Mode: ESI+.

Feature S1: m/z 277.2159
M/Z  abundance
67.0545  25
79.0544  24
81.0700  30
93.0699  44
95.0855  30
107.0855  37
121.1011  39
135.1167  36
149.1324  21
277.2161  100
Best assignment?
The ion is C18H29O2+. (p = 1.00). tR 5.5 min.
Assigned peaks: 277.2161 = C18H29O2+ (precursor); 107.0855 = C8H11+; 95.0855 = C7H11+; 93.0699 = C7H9+; 81.0700 = C6H9+; 79.0544 = C6H7+; 67.0545 = C5H7+

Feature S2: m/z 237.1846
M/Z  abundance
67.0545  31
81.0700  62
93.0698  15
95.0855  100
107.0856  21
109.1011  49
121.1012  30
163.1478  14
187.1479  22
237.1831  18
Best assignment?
The ion is C15H25O2+. (p = 1.00). tR 5.5 min.
Assigned peaks: 237.1831 = C15H25O2+ (precursor); 187.1479 = C14H19+ (CH6O2 lost); 163.1478 = C12H19+ (C3H6O2 lost); 109.1011 = C8H13+; 107.0856 = C8H11+; 95.0855 = C7H11+; 93.0698 = C7H9+; 81.0700 = C6H9+; 67.0545 = C5H7+

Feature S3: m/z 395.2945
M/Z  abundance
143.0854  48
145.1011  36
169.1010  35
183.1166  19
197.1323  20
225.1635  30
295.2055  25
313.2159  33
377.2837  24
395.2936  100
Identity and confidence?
The ion is C27H39O2+. (p = 0.99). tR 5.5 min.
Assigned peaks: 395.2936 = C27H39O2+ (precursor); 377.2837 = C27H37O+ (H2O lost); 313.2159 = C21H29O2+ (C6H10 lost); 295.2055 = C21H27O+; 225.1635 = C17H21+; 197.1323 = C15H17+; 183.1166 = C14H15+; 169.1010 = C13H13+; 145.1011 = C11H13+; 143.0854 = C11H11+

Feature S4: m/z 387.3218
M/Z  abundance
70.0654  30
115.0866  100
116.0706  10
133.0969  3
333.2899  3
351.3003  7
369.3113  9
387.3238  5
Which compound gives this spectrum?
Formula C21H42N2O4, ion [M+H]+. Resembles 3-hydroxyhexadecanoyl ornithine (CCCCCCCCCCCCCC(O)CC(=O)NC(CCCN)C(=O)O) but not peak for peak; possibly an isomer. Could also be (3-hydroxypentadecanoyl)lysine. tR 5.5 min.
Assigned peaks: 387.3238 = C21H43N2O4+ (precursor); 369.3113 = C21H41N2O3+ (H2O lost); 351.3003 = C21H39N2O2+ (2 H2O lost); 116.0706 = C5H10NO2+; 115.0866 = C5H11N2O+; 70.0654 = C4H8N+

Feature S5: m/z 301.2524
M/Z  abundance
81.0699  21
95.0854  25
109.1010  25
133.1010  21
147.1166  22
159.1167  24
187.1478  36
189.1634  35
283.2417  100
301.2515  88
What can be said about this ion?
The ion is C21H33O+. (p = 1.00). tR 5.5 min.
Assigned peaks: 301.2515 = C21H33O+ (precursor); 283.2417 = C21H31+ (H2O lost); 189.1634 = C14H21+; 187.1478 = C14H19+; 159.1167 = C12H15+; 109.1010 = C8H13+; 95.0854 = C7H11+; 81.0699 = C6H9+

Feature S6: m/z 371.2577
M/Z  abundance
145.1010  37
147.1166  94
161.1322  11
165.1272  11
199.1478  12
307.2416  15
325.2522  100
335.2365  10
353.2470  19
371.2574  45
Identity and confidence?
The ion is C24H35O3+. Likely class: Steroids and steroid derivatives. (p = 1.00). tR 5.5 min.
Assigned peaks: 371.2574 = C24H35O3+ (precursor); 353.2470 = C24H33O2+ (H2O lost); 335.2365 = C24H31O+ (2 H2O lost); 325.2522 = C23H33O+ (CH2O2 lost); 307.2416 = C23H31+ (CH2O2 + H2O lost); 199.1478 = C15H19+; 165.1272 = C11H17O+; 161.1322 = C12H17+; 145.1010 = C11H13+

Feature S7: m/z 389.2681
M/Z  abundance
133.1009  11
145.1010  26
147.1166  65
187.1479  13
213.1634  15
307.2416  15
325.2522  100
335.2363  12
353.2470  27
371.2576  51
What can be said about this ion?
The ion is C24H37O4+. Likely class: Steroids and steroid derivatives. (p = 1.00). tR 5.5 min.
Assigned peaks: 371.2576 = C24H35O3+ (H2O lost); 353.2470 = C24H33O2+ (2 H2O lost); 335.2363 = C24H31O+ (3 H2O lost); 325.2522 = C23H33O+ (CH2O2 + H2O lost); 307.2416 = C23H31+ (CH6O4 lost); 213.1634 = C16H21+; 187.1479 = C14H19+; 145.1010 = C11H13+

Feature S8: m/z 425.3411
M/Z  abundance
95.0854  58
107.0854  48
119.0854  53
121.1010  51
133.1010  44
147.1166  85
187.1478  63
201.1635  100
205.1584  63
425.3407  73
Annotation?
Level 3: related to the [M+H]+ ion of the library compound, CC(=CCCC(C)C1CCC2(C)C3=CCC4C(C)(C)C(=O)CCC4(C)C3CCC12C)C(=O)O, with -CH2O (-30.0106 Da). (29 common, 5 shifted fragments) Likely C29H44O2, observed as [M+H]+. The formula is firmer than the structure. tR 5.5 min.
Assigned peaks: 425.3407 = C29H45O2+ (precursor); 205.1584 = C14H21O+; 201.1635 = C15H21+; 187.1478 = C14H19+; 119.0854 = C9H11+; 107.0854 = C8H11+; 95.0854 = C7H11+

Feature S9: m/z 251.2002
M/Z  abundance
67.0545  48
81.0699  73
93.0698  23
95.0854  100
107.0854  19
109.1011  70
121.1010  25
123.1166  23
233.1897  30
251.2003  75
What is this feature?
The ion is C16H27O2+. (p = 1.00). tR 5.6 min.
Assigned peaks: 251.2003 = C16H27O2+ (precursor); 233.1897 = C16H25O+ (H2O lost); 109.1011 = C8H13+; 107.0854 = C8H11+; 95.0854 = C7H11+; 93.0698 = C7H9+; 81.0699 = C6H9+; 67.0545 = C5H7+

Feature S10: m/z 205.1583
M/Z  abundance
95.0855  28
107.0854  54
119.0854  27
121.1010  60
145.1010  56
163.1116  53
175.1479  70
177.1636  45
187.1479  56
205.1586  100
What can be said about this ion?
The ion is C14H21O+. (p = 1.00) Possibly an in-source product of S8. tR 5.6 min.
Assigned peaks: 205.1586 = C14H21O+ (precursor); 187.1479 = C14H19+ (H2O lost); 177.1636 = C13H21+ (CO lost); 175.1479 = C13H19+ (CH2O lost); 163.1116 = C11H15O+ (C3H6 lost); 145.1010 = C11H13+ (C3H8O lost); 119.0854 = C9H11+ (C5H10O lost); 107.0854 = C8H11+ (C6H10O lost); 95.0855 = C7H11+

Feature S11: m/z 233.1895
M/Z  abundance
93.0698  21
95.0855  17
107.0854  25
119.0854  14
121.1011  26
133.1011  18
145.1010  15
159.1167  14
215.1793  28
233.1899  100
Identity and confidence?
The ion is C16H25O+. (p = 1.00) Possibly an in-source product of S9. tR 5.6 min.
Assigned peaks: 233.1899 = C16H25O+ (precursor); 215.1793 = C16H23+ (H2O lost); 159.1167 = C12H15+ (C4H10O lost); 145.1010 = C11H13+ (C5H12O lost); 119.0854 = C9H11+; 107.0854 = C8H11+; 95.0855 = C7H11+; 93.0698 = C7H9+

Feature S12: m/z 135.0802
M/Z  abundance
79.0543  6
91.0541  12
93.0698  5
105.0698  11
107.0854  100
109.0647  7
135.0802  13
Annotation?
The ion is C9H11O+. Likely class: Benzene and substituted derivatives. (p = 1.00). tR 5.6 min.
Assigned peaks: 135.0802 = C9H11O+ (precursor); 109.0647 = C7H9O+ (C2H2 lost); 107.0854 = C8H11+ (CO lost); 105.0698 = C8H9+ (CH2O lost); 93.0698 = C7H9+ (C2H2O lost); 91.0541 = C7H7+ (C2H4O lost); 79.0543 = C6H7+ (C3H4O lost)

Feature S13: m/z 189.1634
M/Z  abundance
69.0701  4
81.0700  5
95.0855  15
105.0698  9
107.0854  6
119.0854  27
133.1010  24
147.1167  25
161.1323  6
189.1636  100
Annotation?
The ion is C14H21+. (p = 1.00). tR 5.6 min.
Assigned peaks: 189.1636 = C14H21+ (precursor); 161.1323 = C12H17+ (C2H4 lost); 119.0854 = C9H11+ (C5H10 lost); 107.0854 = C8H11+ (C6H10 lost); 105.0698 = C8H9+ (C6H12 lost); 95.0855 = C7H11+ (C7H10 lost); 81.0700 = C6H9+; 69.0701 = C5H9+

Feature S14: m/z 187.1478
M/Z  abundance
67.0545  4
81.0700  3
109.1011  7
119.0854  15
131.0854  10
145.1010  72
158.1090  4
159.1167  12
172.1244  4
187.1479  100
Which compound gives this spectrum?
The ion is C14H19+. (p = 1.00). tR 5.6 min.
Assigned peaks: 187.1479 = C14H19+ (precursor); 159.1167 = C12H15+ (C2H4 lost); 145.1010 = C11H13+ (C3H6 lost); 131.0854 = C10H11+ (C4H8 lost); 119.0854 = C9H11+ (C5H8 lost); 109.1011 = C8H13+ (C6H6 lost); 81.0700 = C6H9+; 67.0545 = C5H7+

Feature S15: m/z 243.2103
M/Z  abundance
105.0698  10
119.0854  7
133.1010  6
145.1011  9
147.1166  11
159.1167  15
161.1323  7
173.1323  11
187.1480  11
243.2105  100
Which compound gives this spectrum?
The ion is C18H27+. (p = 1.00). tR 5.6 min.
Assigned peaks: 243.2105 = C18H27+ (precursor); 187.1480 = C14H19+ (C4H8 lost); 173.1323 = C13H17+ (C5H10 lost); 161.1323 = C12H17+ (C6H10 lost); 159.1167 = C12H15+ (C6H12 lost); 145.1011 = C11H13+ (C7H14 lost); 119.0854 = C9H11+; 105.0698 = C8H9+

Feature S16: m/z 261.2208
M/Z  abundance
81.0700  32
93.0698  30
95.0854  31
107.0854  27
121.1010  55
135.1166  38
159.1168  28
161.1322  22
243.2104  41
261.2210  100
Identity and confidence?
The ion is C18H29O+. (p = 1.00). tR 5.6 min.
Assigned peaks: 261.2210 = C18H29O+ (precursor); 243.2104 = C18H27+ (H2O lost); 161.1322 = C12H17+; 159.1168 = C12H15+; 107.0854 = C8H11+; 95.0854 = C7H11+; 93.0698 = C7H9+; 81.0700 = C6H9+

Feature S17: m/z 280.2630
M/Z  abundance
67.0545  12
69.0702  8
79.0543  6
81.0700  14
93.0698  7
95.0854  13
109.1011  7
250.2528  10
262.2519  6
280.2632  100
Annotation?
The ion is C18H34NO+. (p = 0.99). tR 5.6 min.
Assigned peaks: 280.2632 = C18H34NO+ (precursor); 262.2519 = C18H32N+ (H2O lost); 250.2528 = C17H32N+ (CH2O lost); 109.1011 = C8H13+; 95.0854 = C7H11+; 93.0698 = C7H9+; 81.0700 = C6H9+; 79.0543 = C6H7+; 69.0702 = C5H9+; 67.0545 = C5H7+

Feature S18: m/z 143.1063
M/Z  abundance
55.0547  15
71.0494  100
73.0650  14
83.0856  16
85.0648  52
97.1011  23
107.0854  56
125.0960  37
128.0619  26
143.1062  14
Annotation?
The ion is C8H15O2+. (p = 1.00). tR 5.7 min.
Assigned peaks: 143.1062 = C8H15O2+ (precursor); 125.0960 = C8H13O+ (H2O lost); 107.0854 = C8H11+ (2 H2O lost); 97.1011 = C7H13+ (CH2O2 lost); 85.0648 = C5H9O+ (C3H6O lost); 83.0856 = C6H11+ (C2H4O2 lost); 73.0650 = C4H9O+ (C4H6O lost); 71.0494 = C4H7O+ (C4H8O lost); 55.0547 = C4H7+ (C4H8O2 lost)

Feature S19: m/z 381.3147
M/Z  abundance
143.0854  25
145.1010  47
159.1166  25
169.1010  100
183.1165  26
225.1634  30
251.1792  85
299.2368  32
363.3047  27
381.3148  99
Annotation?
The ion is C27H41O+. (p = 0.99). tR 5.7 min.
Assigned peaks: 381.3148 = C27H41O+ (precursor); 363.3047 = C27H39+ (H2O lost); 299.2368 = C21H31O+ (C6H10 lost); 251.1792 = C19H23+; 225.1634 = C17H21+; 183.1165 = C14H15+; 169.1010 = C13H13+; 159.1166 = C12H15+; 145.1010 = C11H13+; 143.0854 = C11H11+

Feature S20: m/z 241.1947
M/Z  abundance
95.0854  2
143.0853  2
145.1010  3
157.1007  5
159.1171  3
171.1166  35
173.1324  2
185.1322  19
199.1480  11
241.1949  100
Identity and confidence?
The ion is C18H25+. (p = 1.00). tR 5.7 min.
Assigned peaks: 241.1949 = C18H25+ (precursor); 199.1480 = C15H19+ (C3H6 lost); 185.1322 = C14H17+ (C4H8 lost); 173.1324 = C13H17+ (C5H8 lost); 171.1166 = C13H15+ (C5H10 lost); 159.1171 = C12H15+ (C6H10 lost); 157.1007 = C12H13+ (C6H12 lost); 145.1010 = C11H13+ (C7H12 lost); 143.0853 = C11H11+ (C7H14 lost); 95.0854 = C7H11+

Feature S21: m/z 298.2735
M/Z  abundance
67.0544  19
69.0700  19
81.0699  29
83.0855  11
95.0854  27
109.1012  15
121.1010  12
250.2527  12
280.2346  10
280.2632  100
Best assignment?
The ion is C18H36NO2+. (p = 0.97). tR 5.7 min.
Assigned peaks: 280.2632 = C18H34NO+ (H2O lost); 250.2527 = C17H32N+ (CH4O2 lost); 109.1012 = C8H13+; 95.0854 = C7H11+; 83.0855 = C6H11+; 81.0699 = C6H9+; 69.0700 = C5H9+; 67.0544 = C5H7+

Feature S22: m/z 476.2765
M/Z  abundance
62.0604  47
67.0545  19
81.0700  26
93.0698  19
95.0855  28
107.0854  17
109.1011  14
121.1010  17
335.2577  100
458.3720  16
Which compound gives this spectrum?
lysophosphatidylethanolamine; LPE 18:3; C23H42NO7P; [M+H]+. The chain is known only by its carbons and double bonds. tR 5.7 min.
Assigned peaks: 335.2577 = C21H35O3+; 109.1011 = C8H13+; 107.0854 = C8H11+; 95.0855 = C7H11+; 93.0698 = C7H9+; 81.0700 = C6H9+; 67.0545 = C5H7+; 62.0604 = C2H8NO+

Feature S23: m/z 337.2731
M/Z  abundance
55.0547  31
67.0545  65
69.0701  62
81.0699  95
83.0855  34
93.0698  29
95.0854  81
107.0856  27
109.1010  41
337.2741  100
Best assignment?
The ion is C21H37O3+. (p = 1.00). tR 5.7 min.
Assigned peaks: 337.2741 = C21H37O3+ (precursor); 109.1010 = C8H13+; 107.0856 = C8H11+; 95.0854 = C7H11+; 93.0698 = C7H9+; 83.0855 = C6H11+; 81.0699 = C6H9+; 69.0701 = C5H9+; 67.0545 = C5H7+; 55.0547 = C4H7+

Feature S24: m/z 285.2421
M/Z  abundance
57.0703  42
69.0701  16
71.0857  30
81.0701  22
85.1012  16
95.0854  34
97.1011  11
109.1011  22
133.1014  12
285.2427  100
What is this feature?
The ion is C17H33O3+. (p = 1.00). tR 5.7 min.
Assigned peaks: 285.2427 = C17H33O3+ (precursor); 109.1011 = C8H13+; 97.1011 = C7H13+; 95.0854 = C7H11+; 85.1012 = C6H13+; 81.0701 = C6H9+; 71.0857 = C5H11+; 69.0701 = C5H9+; 57.0703 = C4H9+

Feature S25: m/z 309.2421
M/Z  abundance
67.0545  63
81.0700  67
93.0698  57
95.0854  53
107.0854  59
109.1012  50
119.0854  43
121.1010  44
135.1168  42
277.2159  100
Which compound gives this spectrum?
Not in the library, but it fragments like FA 18:2;O offset by +12.0000 = +C. 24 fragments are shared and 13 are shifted. Formula C19H32O3, [M+H]+. The scaffold is a hypothesis. tR 5.7 min.
Assigned peaks: 119.0854 = C9H11+; 109.1012 = C8H13+; 107.0854 = C8H11+; 95.0854 = C7H11+; 93.0698 = C7H9+; 81.0700 = C6H9+; 67.0545 = C5H7+

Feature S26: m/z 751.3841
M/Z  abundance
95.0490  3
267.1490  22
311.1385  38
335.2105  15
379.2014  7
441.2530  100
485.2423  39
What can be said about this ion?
No confident match or formula. tR 5.7 min.

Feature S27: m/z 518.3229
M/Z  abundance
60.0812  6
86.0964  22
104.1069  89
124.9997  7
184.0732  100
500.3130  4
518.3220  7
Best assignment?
Lipid: LPC 18:3 (C26H48NO7P, [M+H]+). Double-bond position and branching are not determined. tR 5.8 min.
Assigned peaks: 518.3220 = C26H49NO7P+ (precursor); 184.0732 = C5H15NO4P+; 124.9997 = C2H6O4P+; 104.1069 = C5H14NO+; 86.0964 = C5H12N+; 60.0812 = C3H10N+

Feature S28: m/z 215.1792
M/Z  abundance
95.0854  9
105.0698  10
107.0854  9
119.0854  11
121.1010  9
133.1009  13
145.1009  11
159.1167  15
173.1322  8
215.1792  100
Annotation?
The ion is C16H23+. (p = 1.00). tR 5.8 min.
Assigned peaks: 215.1792 = C16H23+ (precursor); 173.1322 = C13H17+ (C3H6 lost); 159.1167 = C12H15+ (C4H8 lost); 145.1009 = C11H13+ (C5H10 lost); 119.0854 = C9H11+ (C7H12 lost); 107.0854 = C8H11+; 105.0698 = C8H9+; 95.0854 = C7H11+

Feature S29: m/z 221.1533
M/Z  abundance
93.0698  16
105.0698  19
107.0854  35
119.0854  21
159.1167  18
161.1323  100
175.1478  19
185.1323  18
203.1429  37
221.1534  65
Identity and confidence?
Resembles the [M+H-H2O]+ spectrum of Walleminone (C=C1CC(O)C(O)C(C)C(=O)CC2C1CC2(C)C, m/z 235.1693); the precursor differs by -CH2. (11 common, 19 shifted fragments) Ion formula C14H21O2+. Treat the relationship as a lead only. tR 5.8 min.
Assigned peaks: 221.1534 = C14H21O2+ (precursor); 203.1429 = C14H19O+ (H2O lost); 185.1323 = C14H17+ (2 H2O lost); 175.1478 = C13H19+ (CH2O2 lost); 161.1323 = C12H17+ (C2H4O2 lost); 159.1167 = C12H15+ (C2H6O2 lost); 119.0854 = C9H11+; 107.0854 = C8H11+; 105.0698 = C8H9+; 93.0698 = C7H9+

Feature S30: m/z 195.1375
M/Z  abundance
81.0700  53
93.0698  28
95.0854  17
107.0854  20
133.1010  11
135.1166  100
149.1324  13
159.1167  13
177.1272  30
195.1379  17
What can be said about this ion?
The ion is C12H19O2+. (p = 1.00). tR 5.8 min.
Assigned peaks: 195.1379 = C12H19O2+ (precursor); 177.1272 = C12H17O+ (H2O lost); 159.1167 = C12H15+ (2 H2O lost); 107.0854 = C8H11+ (C4H8O2 lost); 95.0854 = C7H11+; 93.0698 = C7H9+; 81.0700 = C6H9+

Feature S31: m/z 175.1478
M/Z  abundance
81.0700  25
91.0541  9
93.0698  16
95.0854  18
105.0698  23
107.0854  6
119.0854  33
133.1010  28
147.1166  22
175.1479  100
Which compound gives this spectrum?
The ion is C13H19+. (p = 1.00). tR 5.8 min.
Assigned peaks: 175.1479 = C13H19+ (precursor); 119.0854 = C9H11+ (C4H8 lost); 107.0854 = C8H11+ (C5H8 lost); 105.0698 = C8H9+ (C5H10 lost); 95.0854 = C7H11+ (C6H8 lost); 93.0698 = C7H9+ (C6H10 lost); 91.0541 = C7H7+ (C6H12 lost); 81.0700 = C6H9+ (C7H10 lost)

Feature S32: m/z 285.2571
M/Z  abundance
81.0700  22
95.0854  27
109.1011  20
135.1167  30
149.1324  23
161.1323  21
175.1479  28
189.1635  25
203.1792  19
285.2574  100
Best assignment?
The ion is C21H33+. (p = 1.00). tR 5.8 min.
Assigned peaks: 285.2574 = C21H33+ (precursor); 203.1792 = C15H23+ (C6H10 lost); 189.1635 = C14H21+ (C7H12 lost); 175.1479 = C13H19+; 161.1323 = C12H17+; 109.1011 = C8H13+; 95.0854 = C7H11+; 81.0700 = C6H9+
Ranked candidates: 0.30 pregnanediol, CC(O)C1CCC2C3CCC4CC(O)CCC4(C)C3CCC12C as [M+H-2H2O]+; 0.06 C=C1CCC(=CC=C2CCCC3(C)C(C)CCC23)CC1C as [M+H]+; 0.03 bolasterone m, CC1CC2CC(O)CCC2(C)C2CCC3(C)C(CCC3(C)O)C12 as [M+H-2H2O]+; 0.61 not listed

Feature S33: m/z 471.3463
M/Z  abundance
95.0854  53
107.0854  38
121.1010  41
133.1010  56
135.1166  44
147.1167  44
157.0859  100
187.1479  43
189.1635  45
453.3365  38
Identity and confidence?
The ion is C30H47O4+. (p = 0.99). tR 5.8 min.
Assigned peaks: 453.3365 = C30H45O3+ (H2O lost); 189.1635 = C14H21+; 187.1479 = C14H19+; 157.0859 = C8H13O3+; 107.0854 = C8H11+; 95.0854 = C7H11+

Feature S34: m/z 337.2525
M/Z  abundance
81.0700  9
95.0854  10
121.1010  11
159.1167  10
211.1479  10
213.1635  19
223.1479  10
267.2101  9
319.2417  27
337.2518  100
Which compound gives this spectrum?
The ion is C24H33O+. (p = 0.99). tR 5.8 min.
Assigned peaks: 337.2518 = C24H33O+ (precursor); 319.2417 = C24H31+ (H2O lost); 267.2101 = C20H27+ (C4H6O lost); 223.1479 = C17H19+; 213.1635 = C16H21+; 211.1479 = C16H19+; 159.1167 = C12H15+; 95.0854 = C7H11+; 81.0700 = C6H9+

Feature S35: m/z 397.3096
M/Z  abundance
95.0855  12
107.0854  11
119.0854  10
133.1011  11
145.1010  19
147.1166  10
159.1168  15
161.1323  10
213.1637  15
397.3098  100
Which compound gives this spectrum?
The ion is C27H41O2+. (p = 1.00). tR 5.8 min.
Assigned peaks: 397.3098 = C27H41O2+ (precursor); 213.1637 = C16H21+; 161.1323 = C12H17+; 159.1168 = C12H15+; 145.1010 = C11H13+; 119.0854 = C9H11+; 107.0854 = C8H11+; 95.0855 = C7H11+

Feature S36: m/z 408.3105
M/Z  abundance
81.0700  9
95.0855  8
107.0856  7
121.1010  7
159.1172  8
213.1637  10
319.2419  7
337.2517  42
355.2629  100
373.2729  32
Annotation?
The ion is C24H42NO4+. Likely class: Steroids and steroid derivatives. (p = 1.00). tR 5.9 min.
Assigned peaks: 373.2729 = C24H37O3+ (H2O + NH3 lost); 355.2629 = C24H35O2+ (2 H2O + NH3 lost); 337.2517 = C24H33O+ (H9NO3 lost); 319.2419 = C24H31+ (H11NO4 lost); 213.1637 = C16H21+; 159.1172 = C12H15+; 107.0856 = C8H11+; 95.0855 = C7H11+; 81.0700 = C6H9+

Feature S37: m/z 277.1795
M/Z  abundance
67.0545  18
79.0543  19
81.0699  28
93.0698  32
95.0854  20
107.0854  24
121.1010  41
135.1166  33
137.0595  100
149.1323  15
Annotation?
The ion is C17H25O3+. (p = 1.00). tR 5.9 min.
Assigned peaks: 137.0595 = C8H9O2+; 107.0854 = C8H11+; 95.0854 = C7H11+; 93.0698 = C7H9+; 81.0699 = C6H9+; 79.0543 = C6H7+; 67.0545 = C5H7+
Ranked candidates for C17H24O3 [M+H]+: 0.17 shogaol, CCCCCC=CC(=O)CCc1ccc(O)c(OC)c1; 0.83 not listed

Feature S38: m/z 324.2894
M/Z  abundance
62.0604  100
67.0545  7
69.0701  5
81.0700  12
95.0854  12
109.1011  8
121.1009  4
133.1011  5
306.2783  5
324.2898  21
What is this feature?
[M+H]+ of NAE 18:2, C20H37NO2. (p = 0.99). tR 5.9 min.
Assigned peaks: 324.2898 = C20H38NO2+ (precursor); 306.2783 = C20H36NO+ (H2O lost); 109.1011 = C8H13+; 95.0854 = C7H11+; 81.0700 = C6H9+; 69.0701 = C5H9+; 67.0545 = C5H7+; 62.0604 = C2H8NO+

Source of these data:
Source given for the study: environmental samples
Instrument: Q Exactive
Study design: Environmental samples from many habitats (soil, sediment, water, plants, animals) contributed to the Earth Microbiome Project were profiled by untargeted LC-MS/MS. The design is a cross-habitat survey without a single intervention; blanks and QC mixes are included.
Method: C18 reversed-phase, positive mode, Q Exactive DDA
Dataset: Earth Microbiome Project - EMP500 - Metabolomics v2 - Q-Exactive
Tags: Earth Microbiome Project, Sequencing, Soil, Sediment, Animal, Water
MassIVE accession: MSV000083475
